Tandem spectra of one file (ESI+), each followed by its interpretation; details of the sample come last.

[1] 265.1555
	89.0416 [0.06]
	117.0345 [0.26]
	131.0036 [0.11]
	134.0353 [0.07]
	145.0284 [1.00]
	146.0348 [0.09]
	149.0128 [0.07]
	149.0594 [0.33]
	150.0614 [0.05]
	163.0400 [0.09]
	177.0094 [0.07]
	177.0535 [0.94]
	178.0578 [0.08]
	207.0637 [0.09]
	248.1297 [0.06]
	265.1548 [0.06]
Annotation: Unassigned. Observed at 144 s.

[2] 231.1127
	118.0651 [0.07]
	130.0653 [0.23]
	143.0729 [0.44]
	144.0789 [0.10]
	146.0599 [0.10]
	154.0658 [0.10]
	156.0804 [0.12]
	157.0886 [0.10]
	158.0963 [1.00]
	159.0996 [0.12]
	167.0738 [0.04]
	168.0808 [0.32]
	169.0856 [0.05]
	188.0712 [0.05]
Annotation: Neutral formula C13H14N2O2 ([M+H]+); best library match Tetrahydroharman-3-carboxylic acid, SMILES CC1NC(C(=O)O)Cc2c1[nH]c1ccccc21. Compound class: Harmala alkaloids. Observed at 180 s.
Assigned peaks: 118.0651 C8H8N+; 130.0653 C9H8N+ indolylmethyl (quinolinium); 143.0729 C10H9N+•; 146.0599 C9H8NO+ loss of C4H7NO; 154.0658 C11H8N+ loss of C2H7NO2; 156.0804 C11H10N+ loss of C2H5NO2; 157.0886 C11H11N+•; 158.0963 C11H12N+ loss of C2H3NO2; 168.0808 C12H10N+ loss of CH5NO2; 188.0712 C11H10NO2+ loss of C2H5N

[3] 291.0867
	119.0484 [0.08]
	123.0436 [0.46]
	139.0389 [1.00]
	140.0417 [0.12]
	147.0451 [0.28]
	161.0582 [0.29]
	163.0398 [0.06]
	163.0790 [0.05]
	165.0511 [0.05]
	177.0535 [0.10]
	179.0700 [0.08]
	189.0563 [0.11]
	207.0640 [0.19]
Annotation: [M+H]+, C15H14O6, Oc1cc(O)c2c(c1)OC(c1ccc(O)c(O)c1)C(O)C2, epicatechin [level 2] Ambiguous: 3`,4,4`,5,7-Pentahydroxyflavan (Oc1cc(O)c2c(c1)OC(c1ccc(O)c(O)c1)CC2O) fits too. (Phenylpropanoids and polyketides / Flavonoids). Observed at 183 s.
Assigned peaks: 119.0484 C8H7O+; 123.0436 C7H7O2+; 139.0389 C7H7O3+; 147.0451 C9H7O2+; 163.0398 C9H7O3+; 179.0700 C10H11O3+

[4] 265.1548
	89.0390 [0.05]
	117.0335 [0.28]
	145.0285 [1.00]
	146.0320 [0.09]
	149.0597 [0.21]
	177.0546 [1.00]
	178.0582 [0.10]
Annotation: Neutral formula C14H20N2O3 ([M+H]+); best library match Feruloylputrescine, SMILES c1cc(O)c(OC)cc1C=CC(=O)NCCCCN. Compound class: Cinnamic acids and derivatives. Observed at 192 s.
Assigned peaks: 89.0390 C7H5+; 117.0335 C8H5O+; 145.0285 C9H5O2+; 149.0597 C9H9O2+ (*C=Cc1ccc(O)c(OC)c1); 177.0546 C10H9O3+ feruloyl acylium

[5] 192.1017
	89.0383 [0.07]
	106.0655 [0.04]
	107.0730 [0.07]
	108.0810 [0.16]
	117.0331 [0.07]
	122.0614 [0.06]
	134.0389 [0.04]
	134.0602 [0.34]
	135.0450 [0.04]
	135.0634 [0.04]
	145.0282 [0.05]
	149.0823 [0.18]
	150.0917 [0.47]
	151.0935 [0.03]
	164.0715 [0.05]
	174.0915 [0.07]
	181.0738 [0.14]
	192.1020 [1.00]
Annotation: The ion is C11H14NO2+. Class: Pyridines and derivatives. Observed at 206 s.
Assigned peaks: 89.0383 C7H5+; 106.0655 C7H8N+ loss of C4H6O2; 107.0730 C7H9N+•; 108.0810 C7H10N+ loss of C4H4O2; 117.0331 C8H5O+ loss of C3H9NO; 134.0602 C8H8NO+ loss of C3H6O; 135.0450 C8H7O2+ loss of C3H7N; 150.0917 C9H12NO+ loss of C2H2O; 164.0715 C9H10NO2+ loss of C2H4; 174.0915 C11H12NO+ loss of H2O; 192.1020 precursor

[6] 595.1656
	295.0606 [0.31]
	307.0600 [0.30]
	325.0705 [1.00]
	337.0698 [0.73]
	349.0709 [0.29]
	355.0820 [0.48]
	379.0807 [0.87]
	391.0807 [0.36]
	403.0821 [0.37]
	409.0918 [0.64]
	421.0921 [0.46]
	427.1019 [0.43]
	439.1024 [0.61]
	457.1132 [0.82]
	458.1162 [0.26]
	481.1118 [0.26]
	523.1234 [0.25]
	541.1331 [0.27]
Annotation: [M+H]+, C27H30O15, O=c1cc(-c2ccc(O)cc2)oc2c(C3OC(CO)C(O)C(O)C3O)c(O)c(C3OC(CO)C(O)C(O)C3O)c(O)c12, Vicenin 2 [level 2] Could also be 5,7-dihydroxy-3-(4-hydroxyphenyl)-6,8-bis[3,4,5-trihydroxy-6-(hydroxymethyl)oxan-2-yl]chromen-4-one (O=c1c(-c2ccc(O)cc2)coc2c(C3OC(CO)C(O)C(O)C3O)c(O)c(C3OC(CO)C(O)C(O)C3O)c(O)c12). Class: Phenylpropanoids and polyketides > Flavonoids. Observed at 215 s.
Assigned peaks: 295.0606 C17H11O5+; 307.0600 C18H11O5+; 325.0705 C18H13O6+; 337.0698 C19H13O6+; 355.0820 C19H15O7+; 427.1019 C22H19O9+; 457.1132 C23H21O10+; 481.1118 C25H21O10+; 523.1234 C27H23O11+ loss of H8O4; 541.1331 C27H25O12+ loss of 3 H2O

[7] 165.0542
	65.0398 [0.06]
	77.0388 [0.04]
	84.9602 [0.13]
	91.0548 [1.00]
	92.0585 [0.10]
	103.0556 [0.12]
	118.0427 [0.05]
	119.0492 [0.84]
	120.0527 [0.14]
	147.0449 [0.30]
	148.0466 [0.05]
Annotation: The ion is C9H9O3+. Class: Cinnamic acids and derivatives. Observed at 219 s.
Assigned peaks: 77.0388 C6H5+ loss of C3H4O3; 91.0548 C7H7+ loss of C2H2O3; 119.0492 C8H7O+ loss of CH2O2; 147.0449 C9H7O2+ loss of H2O

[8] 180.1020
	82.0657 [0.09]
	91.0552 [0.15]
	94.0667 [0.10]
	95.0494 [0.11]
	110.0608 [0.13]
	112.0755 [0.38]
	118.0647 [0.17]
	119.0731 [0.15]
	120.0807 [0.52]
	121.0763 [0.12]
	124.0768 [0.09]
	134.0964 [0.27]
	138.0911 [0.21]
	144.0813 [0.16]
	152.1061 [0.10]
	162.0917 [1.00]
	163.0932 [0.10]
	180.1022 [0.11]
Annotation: Ion C10H14NO2+, likely [M+H]+ of C10H13NO2; structure open. Observed at 220 s.
Assigned peaks: 82.0657 C5H8N+ loss of C5H6O2; 91.0552 C7H7+ loss of C3H7NO2; 95.0494 C6H7O+ loss of C4H7NO; 110.0608 C6H8NO+ loss of C4H6O; 112.0755 C6H10NO+ loss of C4H4O; 118.0647 C8H8N+ loss of C2H6O2; 119.0731 C8H9N+•; 120.0807 C8H10N+ loss of C2H4O2; 124.0768 C7H10NO+ loss of C3H4O; 134.0964 C9H12N+ loss of CH2O2; 138.0911 C8H12NO+ loss of C2H2O; 144.0813 C10H10N+ loss of 2 H2O; 162.0917 C10H12NO+ loss of H2O; 180.1022 precursor

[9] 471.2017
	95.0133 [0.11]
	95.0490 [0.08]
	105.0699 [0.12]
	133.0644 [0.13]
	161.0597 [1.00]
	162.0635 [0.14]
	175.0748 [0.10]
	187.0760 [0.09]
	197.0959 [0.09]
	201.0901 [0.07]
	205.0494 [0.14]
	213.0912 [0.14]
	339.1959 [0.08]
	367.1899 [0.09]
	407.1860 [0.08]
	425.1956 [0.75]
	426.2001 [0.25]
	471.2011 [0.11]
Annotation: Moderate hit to Limonin, c1(C2OC(=O)C3OC34C2(C)CCC2C35COC(=O)CC3OC(C)(C)C5CC(=O)C24C)ccoc1; C26H30O8 as [M+H]+. The formula is firmer than the structure. Compound class: Prenol lipids. Observed at 238 s.
Assigned peaks: 95.0133 C5H3O2+; 95.0490 C6H7O+; 105.0699 C8H9+; 133.0644 C9H9O+; 161.0597 C10H9O2+; 175.0748 C11H11O2+; 187.0760 C12H11O2+; 197.0959 C14H13O+; 205.0494 C11H9O4+; 213.0912 C14H13O2+; 339.1959 C22H27O3+; 367.1899 C23H27O4+; 407.1860 C25H27O5+ loss of CH2O2 + H2O; 425.1956 C25H29O6+ loss of CH2O2; 471.2011 precursor

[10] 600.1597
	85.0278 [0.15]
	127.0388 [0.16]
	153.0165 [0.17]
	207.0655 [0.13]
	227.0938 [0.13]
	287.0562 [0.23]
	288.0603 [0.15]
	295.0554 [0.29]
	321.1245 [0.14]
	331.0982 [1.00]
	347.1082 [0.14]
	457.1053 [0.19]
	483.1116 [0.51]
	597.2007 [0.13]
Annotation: Not annotated. Observed at 249 s.

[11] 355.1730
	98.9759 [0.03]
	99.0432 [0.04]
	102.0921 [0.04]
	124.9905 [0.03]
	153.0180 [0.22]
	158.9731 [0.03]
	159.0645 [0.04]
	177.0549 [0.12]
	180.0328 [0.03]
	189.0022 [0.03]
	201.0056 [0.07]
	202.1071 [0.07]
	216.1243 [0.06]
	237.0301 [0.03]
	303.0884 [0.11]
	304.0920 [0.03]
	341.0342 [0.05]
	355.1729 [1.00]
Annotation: Not annotated. Observed at 254 s.

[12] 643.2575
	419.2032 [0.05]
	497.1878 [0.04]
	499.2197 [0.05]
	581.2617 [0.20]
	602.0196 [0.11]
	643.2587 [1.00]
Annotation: No annotation. Observed at 288 s.

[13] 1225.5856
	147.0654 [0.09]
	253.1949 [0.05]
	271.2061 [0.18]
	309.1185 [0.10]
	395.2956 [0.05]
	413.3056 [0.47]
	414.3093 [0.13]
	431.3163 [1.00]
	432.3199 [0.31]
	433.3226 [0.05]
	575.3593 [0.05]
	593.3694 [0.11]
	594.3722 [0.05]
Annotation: C57H92O28, [M+H]+, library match (level 2). SMILES CC1OC(OC2C(CO)OC(OC3CCC4(C)C(=CCC5C4CCC4(C)C5CC5OC6(CCC(C)(COC7OC(CO)C(O)C(O)C7O)O6)C(C)C54)C3)C(OC3OC(CO)C(O)C(OC4OC(CO)C(O)C(O)C4O)C3O)C2O)C(O)C(O)C1O Regioisomers cannot be ruled out by MS2. Compound class: Lipids and lipid-like molecules / Steroids and steroid derivatives. Observed at 300 s.
Assigned peaks: 147.0654 C6H11O4+; 253.1949 C19H25+; 271.2061 C19H27O+; 309.1185 C12H21O9+; 395.2956 C27H39O2+; 413.3056 C27H41O3+; 431.3163 C27H43O4+

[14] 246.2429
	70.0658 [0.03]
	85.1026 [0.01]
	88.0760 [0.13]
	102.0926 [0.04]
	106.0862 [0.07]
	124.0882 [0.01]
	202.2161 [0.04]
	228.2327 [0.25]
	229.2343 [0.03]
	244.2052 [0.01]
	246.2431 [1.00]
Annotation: The ion is C14H32NO2+. Observed at 312 s.
Assigned peaks: 202.2161 C12H28NO+ loss of C2H4O; 228.2327 C14H30NO+ loss of H2O; 246.2431 precursor

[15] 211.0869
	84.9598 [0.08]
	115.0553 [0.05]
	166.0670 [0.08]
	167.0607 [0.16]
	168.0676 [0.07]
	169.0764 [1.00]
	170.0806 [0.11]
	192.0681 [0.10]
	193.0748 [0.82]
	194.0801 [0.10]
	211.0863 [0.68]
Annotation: C13H10N2O, seen as [M+H]+. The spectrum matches 1-acetyl beta carboline, CC(=O)c1nccc2c1[nH]c1ccccc12 (MSI level 2). Class: Alkaloids and derivatives > Harmala alkaloids. Observed at 330 s.
Assigned peaks: 167.0607 C11H7N2+ loss of C2H4O; 169.0764 C11H9N2+ loss of C2H2O; 211.0863 precursor

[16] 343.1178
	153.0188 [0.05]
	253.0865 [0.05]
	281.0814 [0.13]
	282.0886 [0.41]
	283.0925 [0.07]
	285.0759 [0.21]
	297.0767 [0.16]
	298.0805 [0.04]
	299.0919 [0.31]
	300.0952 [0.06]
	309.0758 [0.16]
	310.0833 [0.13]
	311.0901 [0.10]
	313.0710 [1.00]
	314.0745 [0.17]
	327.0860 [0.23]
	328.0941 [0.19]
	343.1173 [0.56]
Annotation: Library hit: Scutellarein tetramethyl ether; C19H18O6; [M+H]+; COc1ccc(-c2cc(=O)c3c(OC)c(OC)c(OC)cc3o2)cc1. Isomers are not excluded. Compound class: Flavonoids. Observed at 357 s.
Assigned peaks: 153.0188 C7H5O4+; 253.0865 C16H13O3+ loss of C3H6O3; 281.0814 C17H13O4+ loss of C2H6O2; 282.0886 C17H14O4+•; 285.0759 C16H13O5+ loss of C3H6O; 297.0767 C17H13O5+ loss of C2H6O; 299.0919 C17H15O5+ loss of C2H4O; 309.0758 C18H13O5+ loss of CH6O; 310.0833 C18H14O5+•; 313.0710 C17H13O6+ loss of C2H6; 327.0860 C18H15O6+ loss of CH4; 328.0941 C18H16O6+•; 343.1173 precursor

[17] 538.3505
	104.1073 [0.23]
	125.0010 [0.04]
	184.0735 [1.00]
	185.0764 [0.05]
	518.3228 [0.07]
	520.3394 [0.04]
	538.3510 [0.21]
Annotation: Ion C26H53NO8P+, likely [M+H]+ of C26H52NO8P; structure open. Class: Glycerophospholipids. Observed at 358 s.
Assigned peaks: 104.1073 C5H14NO+; 184.0735 C5H15NO4P+; 520.3394 C26H51NO7P+ loss of H2O; 538.3510 precursor

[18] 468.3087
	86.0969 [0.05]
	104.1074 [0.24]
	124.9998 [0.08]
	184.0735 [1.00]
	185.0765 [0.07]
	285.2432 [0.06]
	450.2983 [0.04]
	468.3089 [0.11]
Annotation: LPC 14:0, C22H46NO7P, [M+H]+; lysophosphatidylcholine by its class-specific fragments. The spectrum gives chain length, not branching or attachment site. Observed at 390 s.
Assigned peaks: 86.0969 C5H12N+; 104.1074 C5H14NO+; 124.9998 C2H6O4P+; 184.0735 C5H15NO4P+; 285.2432 C17H33O3+; 450.2983 C22H45NO6P+ loss of H2O; 468.3089 precursor

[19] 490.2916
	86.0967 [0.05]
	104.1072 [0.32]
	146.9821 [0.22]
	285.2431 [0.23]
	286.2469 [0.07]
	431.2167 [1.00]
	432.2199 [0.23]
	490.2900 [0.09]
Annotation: Level 3: C22H46NO7P | [M+Na]+ | LPC 14:0 or isomer. Class: lysophosphatidylcholine. Observed at 391 s.
Assigned peaks: 86.0967 C5H12N+; 104.1072 C5H14NO+; 146.9821 C2H5NaO4P+; 285.2431 C17H33O3+; 431.2167 C19H37NaO7P+ loss of C3H9N; 490.2900 precursor

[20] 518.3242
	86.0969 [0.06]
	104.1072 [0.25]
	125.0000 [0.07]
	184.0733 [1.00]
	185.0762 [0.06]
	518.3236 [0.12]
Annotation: Fragments are those of a lysophosphatidylcholine. Mass fits LPC 18:3, C26H48NO7P, as [M+H]+. Observed at 397 s.
Assigned peaks: 86.0969 C5H12N+; 104.1072 C5H14NO+; 125.0000 C2H6O4P+; 184.0733 C5H15NO4P+; 518.3236 precursor

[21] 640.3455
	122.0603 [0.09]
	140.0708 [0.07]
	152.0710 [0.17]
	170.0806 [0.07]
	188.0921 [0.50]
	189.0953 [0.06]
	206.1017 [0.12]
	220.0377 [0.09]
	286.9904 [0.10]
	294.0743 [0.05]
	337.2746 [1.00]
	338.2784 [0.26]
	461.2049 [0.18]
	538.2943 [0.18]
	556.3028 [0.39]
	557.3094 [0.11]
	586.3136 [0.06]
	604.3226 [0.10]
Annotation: Ion C29H55NO12P+, likely [M+H]+ of C29H54NO12P; structure open. Class: Glycerophospholipids. Observed at 402 s.
Chance of each structure for C29H54NO12P [M+H]+: CCCCCC=CCC=CCCCCCCCC(=O)OCC(O)COP(=O)(O)OCCNCC1(O)OCC(O)C(O)C1O 0.44; CCCCCC=CCC=CCCCCCCCC(=O)OC(CO)COP(=O)(O)OCCNCC1(O)OCC(O)C(O)C1O 0.27; Hexosyl LPE 18:2, CCCCCC=CCC=CCCCCCCCC(=O)OC(CO)COP(=O)(O)OCCNC1OC(CO)C(O)C(O)C1O 0.06; none of these 0.23
Assigned peaks: 122.0603 C7H8NO+; 140.0708 C7H10NO2+; 152.0710 C8H10NO2+; 170.0806 C8H12NO3+; 188.0921 C8H14NO4+; 206.1017 C8H16NO5+; 220.0377 C7H11NO5P+; 294.0743 C10H17NO7P+; 337.2746 C21H37O3+; 538.2943 C28H45NO7P+; 556.3028 C28H47NO8P+ loss of CH8O4; 557.3094 C25H50O11P+ loss of C4H5NO; 586.3136 C29H49NO9P+ loss of 3 H2O

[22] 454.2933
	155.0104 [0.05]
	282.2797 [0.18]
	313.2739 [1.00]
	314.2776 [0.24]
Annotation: Lipid: LPE 16:0 (C21H44NO7P, [M+H]+). The spectrum gives chain length, not branching or attachment site. Observed at 422 s.
Assigned peaks: 155.0104 C3H8O5P+; 282.2797 C18H36NO+; 313.2739 C19H37O3+

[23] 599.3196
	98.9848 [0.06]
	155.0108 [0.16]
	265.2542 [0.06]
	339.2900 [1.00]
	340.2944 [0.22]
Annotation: Ion C27H52O12P+, likely [M+H]+ of C27H51O12P; structure open. Class: Glycerophospholipids. Observed at 424 s.
Assigned peaks: 98.9848 H4O4P+; 155.0108 C3H8O5P+; 339.2900 C21H39O3+

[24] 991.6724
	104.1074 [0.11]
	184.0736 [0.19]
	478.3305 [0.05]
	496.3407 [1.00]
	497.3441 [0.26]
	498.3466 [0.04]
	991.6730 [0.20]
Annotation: The ion is C48H101N2O14P2+. Class: Glycerophospholipids. Observed at 425 s.
Assigned peaks: 104.1074 C5H14NO+; 184.0736 C5H15NO4P+; 991.6730 precursor

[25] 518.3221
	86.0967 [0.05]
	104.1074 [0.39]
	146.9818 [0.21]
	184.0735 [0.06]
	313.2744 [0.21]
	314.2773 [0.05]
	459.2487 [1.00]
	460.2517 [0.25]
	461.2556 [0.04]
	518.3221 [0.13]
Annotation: [M+Na]+ of C24H50NO7P. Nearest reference: LPC 16:0; the fit is partial. Branching and the place of the chain on the backbone are not determined. Belongs to lysophosphatidylcholine. Observed at 426 s.
Assigned peaks: 86.0967 C5H12N+; 104.1074 C5H14NO+; 146.9818 C2H5NaO4P+; 313.2744 C19H37O3+; 459.2487 C21H41NaO7P+ loss of C3H9N; 518.3221 precursor

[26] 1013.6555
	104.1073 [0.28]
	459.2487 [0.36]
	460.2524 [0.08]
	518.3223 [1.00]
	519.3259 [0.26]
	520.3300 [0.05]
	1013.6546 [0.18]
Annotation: The ion is C48H100N2NaO14P2+. Class: Glycerophospholipids. Observed at 426 s.
Assigned peaks: 104.1073 C5H14NO+; 518.3223 C24H50NNaO7P+; 1013.6546 precursor

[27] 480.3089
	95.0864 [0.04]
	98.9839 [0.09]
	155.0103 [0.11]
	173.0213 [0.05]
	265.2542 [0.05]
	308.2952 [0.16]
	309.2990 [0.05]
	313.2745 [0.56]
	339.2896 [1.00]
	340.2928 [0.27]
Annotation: [M+H]+ of LPE 18:1, C23H46NO7P (rule-based lipid annotation). The chain is known only by its carbons and double bonds. Observed at 432 s.
Assigned peaks: 95.0864 C7H11+; 98.9839 H4O4P+; 155.0103 C3H8O5P+; 173.0213 C3H10O6P+; 308.2952 C20H38NO+; 313.2745 C19H37O3+; 339.2896 C21H39O3+

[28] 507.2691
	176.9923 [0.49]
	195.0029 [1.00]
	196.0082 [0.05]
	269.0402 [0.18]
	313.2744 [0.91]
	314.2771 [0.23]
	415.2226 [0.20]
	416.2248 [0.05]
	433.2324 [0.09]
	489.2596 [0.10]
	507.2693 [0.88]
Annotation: [M+Na]+ of LPG 16:0, C22H45O9P. Observed at 432 s.
Assigned peaks: 176.9923 C3H7NaO5P+; 195.0029 C3H9NaO6P+; 269.0402 C6H15NaO8P+; 313.2744 C19H37O3+; 415.2226 C19H37NaO6P+ loss of C3H8O3; 433.2324 C19H39NaO7P+ loss of C3H6O2; 489.2596 C22H43NaO8P+ loss of H2O; 507.2693 precursor

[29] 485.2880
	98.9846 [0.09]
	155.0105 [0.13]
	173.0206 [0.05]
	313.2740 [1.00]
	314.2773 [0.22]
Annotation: Lipid LPG 16:0 (C22H45O9P, [M+H]+), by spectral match. Belongs to lysophosphatidylglycerol. Observed at 433 s.
Assigned peaks: 155.0105 C3H8O5P+; 173.0206 C3H10O6P+; 313.2740 C19H37O3+

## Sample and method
Source given for the study: food metagenome
Acquired on: maXis
Preparation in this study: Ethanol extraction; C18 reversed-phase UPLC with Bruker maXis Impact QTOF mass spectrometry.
Run details: method: C18 RP-UPLC, Bruker maXis Impact QTOF; extract: ethanol; material: food
Study: ONR - Human Diet - QTOF
